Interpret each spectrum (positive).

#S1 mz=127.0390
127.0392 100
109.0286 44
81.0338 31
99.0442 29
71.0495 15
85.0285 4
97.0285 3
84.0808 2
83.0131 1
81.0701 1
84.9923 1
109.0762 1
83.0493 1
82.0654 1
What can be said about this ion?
Composition C6H7O3+; not identified further. Estimated probability 1.00. Eluted at 85 s.
Annotated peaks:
- m/z 71.0495 C4H7O+ loss of C2O2
- m/z 81.0338 C5H5O+ loss of CH2O2
- m/z 85.0285 C4H5O2+ loss of C2H2O
- m/z 97.0285 C5H5O2+ loss of CH2O
- m/z 99.0442 C5H7O2+ loss of CO
- m/z 109.0286 C6H5O2+ loss of H2O
- m/z 127.0392 C6H7O3+ (precursor)

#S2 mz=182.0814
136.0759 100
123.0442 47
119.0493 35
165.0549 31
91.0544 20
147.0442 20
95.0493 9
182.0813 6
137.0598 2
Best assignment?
Composition C9H12NO3+; not identified further. Class: Carboxylic acids and derivatives. Estimated probability 1.00. Eluted at 83 s.
Annotated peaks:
- m/z 91.0544 C7H7+ loss of C2H5NO3
- m/z 95.0493 C6H7O+ loss of C3H5NO2
- m/z 119.0493 C8H7O+ loss of CH5NO2
- m/z 123.0442 C7H7O2+ loss of C2H5NO
- m/z 136.0759 C8H10NO+ loss of CH2O2
- m/z 147.0442 C9H7O2+ loss of H2O + NH3
- m/z 165.0549 C9H9O3+ loss of NH3
- m/z 182.0813 C9H12NO3+ (precursor)

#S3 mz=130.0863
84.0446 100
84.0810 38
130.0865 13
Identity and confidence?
Ion C6H12NO2+, likely [M+H]+ of C6H11NO2; structure open. Estimated probability 0.94. Eluted at 84 s.
Annotated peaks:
- m/z 84.0446 C4H6NO+ loss of C2H6O
- m/z 84.0810 C5H10N+ loss of CH2O2
- m/z 130.0865 C6H12NO2+ (precursor)
Candidates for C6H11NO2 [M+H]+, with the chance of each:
- Pipecolic acid, O=C(O)C1CCCCN1: 0.25
- not listed: 0.75

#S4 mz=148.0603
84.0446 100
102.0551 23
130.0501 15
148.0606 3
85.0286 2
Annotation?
Composition C5H10NO4+; not identified further. Class: Carboxylic acids and derivatives. May be an in-source fragment. Estimated probability 1.00. Eluted at 86 s.
Annotated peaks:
- m/z 84.0446 C4H6NO+ loss of CH2O2 + H2O
- m/z 102.0551 C4H8NO2+ loss of CH2O2
- m/z 130.0501 C5H8NO3+ loss of H2O
- m/z 148.0606 C5H10NO4+ (precursor)

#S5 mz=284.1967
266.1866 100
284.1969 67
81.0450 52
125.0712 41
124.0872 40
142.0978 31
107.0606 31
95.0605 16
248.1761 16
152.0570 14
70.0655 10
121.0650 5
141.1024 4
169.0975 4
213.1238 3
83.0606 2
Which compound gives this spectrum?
Composition C14H26N3O3+; not identified further. Estimated probability 1.00. Eluted at 74 s.
Annotated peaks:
- m/z 70.0655 C4H8N+
- m/z 81.0450 C4H5N2+
- m/z 95.0605 C5H7N2+
- m/z 107.0606 C6H7N2+
- m/z 121.0650 C8H9O+
- m/z 124.0872 C6H10N3+
- m/z 125.0712 C6H9N2O+
- m/z 141.1024 C7H13N2O+
- m/z 142.0978 C6H12N3O+
- m/z 169.0975 C8H13N2O2+
- m/z 248.1761 C14H22N3O+ loss of 2 H2O
- m/z 266.1866 C14H24N3O2+ loss of H2O
- m/z 284.1969 C14H26N3O3+ (precursor)

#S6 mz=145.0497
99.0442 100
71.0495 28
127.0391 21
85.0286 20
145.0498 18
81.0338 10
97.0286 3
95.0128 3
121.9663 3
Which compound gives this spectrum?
Composition C6H9O4+; not identified further. Estimated probability 1.00. Eluted at 84 s.
Annotated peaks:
- m/z 71.0495 C4H7O+ loss of C2H2O3
- m/z 81.0338 C5H5O+ loss of CH2O2 + H2O
- m/z 85.0286 C4H5O2+ loss of C2H4O2
- m/z 99.0442 C5H7O2+ loss of CH2O2
- m/z 127.0391 C6H7O3+ loss of H2O
- m/z 145.0498 C6H9O4+ (precursor)

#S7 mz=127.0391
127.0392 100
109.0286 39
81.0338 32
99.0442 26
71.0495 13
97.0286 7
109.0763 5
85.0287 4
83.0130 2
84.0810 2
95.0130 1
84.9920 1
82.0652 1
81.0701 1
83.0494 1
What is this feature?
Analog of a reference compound (Cc1cc(O)c(C)o1); mass difference +13.9793, +O -H2. 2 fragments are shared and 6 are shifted. Formula C6H6O3, [M+H]+. The formula is firmer than the structure. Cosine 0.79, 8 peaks. Eluted at 76 s.
Annotated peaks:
- m/z 71.0495 C4H7O+ loss of C2O2
- m/z 81.0338 C5H5O+ loss of CH2O2
- m/z 83.0130 C4H3O2+ loss of C2H4O
- m/z 84.9920 C3HO3+ loss of C3H6
- m/z 85.0287 C4H5O2+ loss of C2H2O
- m/z 99.0442 C5H7O2+ loss of CO
- m/z 109.0286 C6H5O2+ loss of H2O
- m/z 127.0392 C6H7O3+ (precursor)

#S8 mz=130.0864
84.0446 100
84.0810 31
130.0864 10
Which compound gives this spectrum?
Composition C6H12NO2+; not identified further. May be an in-source fragment. Estimated probability 1.00. Eluted at 75 s.
Annotated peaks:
- m/z 84.0446 C4H6NO+ loss of C2H6O
- m/z 84.0810 C5H10N+ loss of CH2O2
- m/z 130.0864 C6H12NO2+ (precursor)

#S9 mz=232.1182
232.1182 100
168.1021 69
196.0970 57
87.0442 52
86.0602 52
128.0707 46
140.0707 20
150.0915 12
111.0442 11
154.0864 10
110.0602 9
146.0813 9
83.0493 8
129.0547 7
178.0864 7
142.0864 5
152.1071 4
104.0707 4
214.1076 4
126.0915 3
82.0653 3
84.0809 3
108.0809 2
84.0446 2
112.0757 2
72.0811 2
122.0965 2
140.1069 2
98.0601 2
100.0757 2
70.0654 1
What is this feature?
Ion C10H18NO5+, likely [M+H]+ of C10H17NO5; structure open. Estimated probability 0.82. Eluted at 85 s.
Annotated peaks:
- m/z 82.0653 C5H8N+
- m/z 83.0493 C5H7O+
- m/z 84.0809 C5H10N+
- m/z 86.0602 C4H8NO+
- m/z 87.0442 C4H7O2+
- m/z 104.0707 C4H10NO2+
- m/z 110.0602 C6H8NO+
- m/z 111.0442 C6H7O2+
- m/z 126.0915 C7H12NO+
- m/z 128.0707 C6H10NO2+
- m/z 129.0547 C6H9O3+
- m/z 140.0707 C7H10NO2+ loss of C3H8O3
- m/z 142.0864 C7H12NO2+ loss of C3H6O3
- m/z 146.0813 C6H12NO3+ loss of C4H6O2
- m/z 150.0915 C9H12NO+ loss of CH6O4
- m/z 152.1071 C9H14NO+ loss of CH4O4
- m/z 154.0864 C8H12NO2+ loss of C2H6O3
- m/z 168.1021 C9H14NO2+ loss of CH2O2 + H2O
- m/z 178.0864 C10H12NO2+ loss of 3 H2O
- m/z 196.0970 C10H14NO3+ loss of 2 H2O
- m/z 214.1076 C10H16NO4+ loss of H2O
- m/z 232.1182 C10H18NO5+ (precursor)

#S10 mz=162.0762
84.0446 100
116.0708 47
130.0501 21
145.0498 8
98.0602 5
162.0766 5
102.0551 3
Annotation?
C6H11NO4, seen as [M+H]+. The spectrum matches Glutamic acid gamma methyl ester, COC(=O)CCC(N)C(=O)O (MSI level 2). No standard was run, so an isomer is possible. Eluted at 79 s.
Annotated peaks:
- m/z 84.0446 C4H6NO+ loss of C2H6O3
- m/z 98.0602 C5H8NO+ loss of CH2O2 + H2O
- m/z 102.0551 C4H8NO2+ (piece *CCC(N)C(=O)O)
- m/z 116.0708 C5H10NO2+ loss of CH2O2
- m/z 130.0501 C5H8NO3+ loss of CH4O
- m/z 145.0498 C6H9O4+ loss of NH3
- m/z 162.0766 C6H12NO4+ (precursor)

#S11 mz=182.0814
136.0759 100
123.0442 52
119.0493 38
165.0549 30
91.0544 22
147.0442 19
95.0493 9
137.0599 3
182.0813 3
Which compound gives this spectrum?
Composition C9H12NO3+; not identified further. Class: Carboxylic acids and derivatives. Estimated probability 1.00. Eluted at 74 s.
Annotated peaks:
- m/z 91.0544 C7H7+ loss of C2H5NO3
- m/z 95.0493 C6H7O+ loss of C3H5NO2
- m/z 119.0493 C8H7O+ loss of CH5NO2
- m/z 123.0442 C7H7O2+ loss of C2H5NO
- m/z 136.0759 C8H10NO+ loss of CH2O2
- m/z 147.0442 C9H7O2+ loss of H2O + NH3
- m/z 165.0549 C9H9O3+ loss of NH3
- m/z 182.0813 C9H12NO3+ (precursor)

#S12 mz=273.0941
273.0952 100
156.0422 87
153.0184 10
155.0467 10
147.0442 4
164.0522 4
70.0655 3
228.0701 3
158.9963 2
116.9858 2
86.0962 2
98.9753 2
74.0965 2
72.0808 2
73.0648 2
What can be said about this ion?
Unassigned. Eluted at 80 s.

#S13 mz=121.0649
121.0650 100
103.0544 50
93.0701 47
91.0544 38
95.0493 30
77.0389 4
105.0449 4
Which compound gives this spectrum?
Composition C8H9O+; not identified further. May be an in-source fragment. Estimated probability 1.00. Eluted at 73 s.
Annotated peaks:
- m/z 77.0389 C6H5+ loss of C2H4O
- m/z 91.0544 C7H7+ loss of CH2O
- m/z 93.0701 C7H9+ loss of CO
- m/z 95.0493 C6H7O+ loss of C2H2
- m/z 103.0544 C8H7+ loss of H2O
- m/z 121.0650 C8H9O+ (precursor)

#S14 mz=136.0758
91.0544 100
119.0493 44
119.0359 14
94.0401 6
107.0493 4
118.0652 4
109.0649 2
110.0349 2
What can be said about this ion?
Composition C8H10NO+; not identified further. May be an in-source fragment. Estimated probability 1.00. Eluted at 75 s.
Annotated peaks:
- m/z 91.0544 C7H7+ loss of CH3NO
- m/z 107.0493 C7H7O+ loss of CH3N
- m/z 119.0493 C8H7O+ loss of NH3

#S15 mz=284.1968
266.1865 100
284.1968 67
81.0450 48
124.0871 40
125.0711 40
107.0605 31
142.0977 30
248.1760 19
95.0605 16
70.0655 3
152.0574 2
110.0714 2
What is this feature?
Ion C14H26N3O3+, likely [M+H]+ of C14H25N3O3; structure open. Estimated probability 1.00. Eluted at 82 s.
Annotated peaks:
- m/z 81.0450 C4H5N2+
- m/z 95.0605 C5H7N2+
- m/z 107.0605 C6H7N2+
- m/z 124.0871 C6H10N3+
- m/z 125.0711 C6H9N2O+
- m/z 142.0977 C6H12N3O+
- m/z 248.1760 C14H22N3O+ loss of 2 H2O
- m/z 266.1865 C14H24N3O2+ loss of H2O
- m/z 284.1968 C14H26N3O3+ (precursor)
Candidates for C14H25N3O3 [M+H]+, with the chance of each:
- CCCCCC(O)CC(=O)NC(CO)Cc1cnc[nH]1 (in silico): 0.07
- CCC(O)CCCCC(=O)NC(CO)Cc1cnc[nH]1 (in silico): 0.03
- O=C(CCCCCCCO)NC(CO)Cc1cnc[nH]1 (in silico): 0.03
- not listed: 0.87

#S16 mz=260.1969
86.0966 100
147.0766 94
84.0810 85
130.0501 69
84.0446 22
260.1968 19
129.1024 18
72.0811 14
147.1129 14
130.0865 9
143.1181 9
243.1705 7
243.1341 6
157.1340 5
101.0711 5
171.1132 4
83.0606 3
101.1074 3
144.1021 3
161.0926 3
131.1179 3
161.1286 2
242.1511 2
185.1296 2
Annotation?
Ion C12H26N3O3+, likely [M+H]+ of C12H25N3O3; structure open. Class: Carboxylic acids and derivatives. Estimated probability 0.97. Eluted at 73 s.
Annotated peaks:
- m/z 72.0811 C4H10N+
- m/z 84.0446 C4H6NO+
- m/z 84.0810 C5H10N+
- m/z 86.0966 C5H12N+
- m/z 101.0711 C4H9N2O+
- m/z 129.1024 C6H13N2O+
- m/z 130.0501 C5H8NO3+
- m/z 130.0865 C6H12NO2+
- m/z 143.1181 C7H15N2O+
- m/z 147.0766 C5H11N2O3+
- m/z 147.1129 C6H15N2O2+
- m/z 157.1340 C8H17N2O+
- m/z 243.1705 C12H23N2O3+ loss of NH3
- m/z 260.1968 C12H26N3O3+ (precursor)

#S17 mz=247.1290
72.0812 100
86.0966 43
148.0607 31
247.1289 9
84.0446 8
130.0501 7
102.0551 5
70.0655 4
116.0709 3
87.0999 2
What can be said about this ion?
C10H18N2O5, [M+H]+: Val-Glu or an isomer (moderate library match). OC(=O)CCC(NC(=O)C(N)C(C)C)C(=O)O. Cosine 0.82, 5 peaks. Eluted at 73 s.
Annotated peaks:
- m/z 72.0812 C4H10N+
- m/z 84.0446 C4H6NO+
- m/z 102.0551 C4H8NO2+
- m/z 130.0501 C5H8NO3+
- m/z 148.0607 C5H10NO4+ loss of C5H9NO
- m/z 247.1289 C10H19N2O5+ (precursor)

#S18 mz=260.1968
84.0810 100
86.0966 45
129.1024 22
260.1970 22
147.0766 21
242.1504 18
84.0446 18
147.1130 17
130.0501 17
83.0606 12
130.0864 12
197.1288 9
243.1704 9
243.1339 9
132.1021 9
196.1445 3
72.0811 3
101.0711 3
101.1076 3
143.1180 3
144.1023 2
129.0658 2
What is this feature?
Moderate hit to Lysyl-Isoleucine, CCC(C)C(NC(=O)C(N)CCCCN)C(=O)O; C12H25N3O3 as [M+H]+. The formula is firmer than the structure. The isomer isoleucyl-lysine (CCC(C)C(N)C(=O)NC(CCCCN)C(=O)O) fits about as well. Class: Carboxylic acids and derivatives. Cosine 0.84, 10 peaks. Eluted at 83 s.
Annotated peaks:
- m/z 84.0446 C4H6NO+
- m/z 84.0810 C5H10N+
- m/z 86.0966 C5H12N+
- m/z 101.0711 C4H9N2O+
- m/z 101.1076 C5H13N2+
- m/z 129.1024 C6H13N2O+
- m/z 130.0501 C5H8NO3+
- m/z 130.0864 C6H12NO2+
- m/z 132.1021 C6H14NO2+
- m/z 147.0766 C5H11N2O3+
- m/z 147.1130 C6H15N2O2+
- m/z 243.1704 C12H23N2O3+ loss of NH3
- m/z 260.1970 C12H26N3O3+ (precursor)

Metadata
Organism: Solanum lycopersicum
Mass spectrometer: Q Exactive
Material: Endocarp
Method: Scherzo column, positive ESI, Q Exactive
Extract: methanol-water (1:1)
Project: Tomato Endophyte Positive Mode
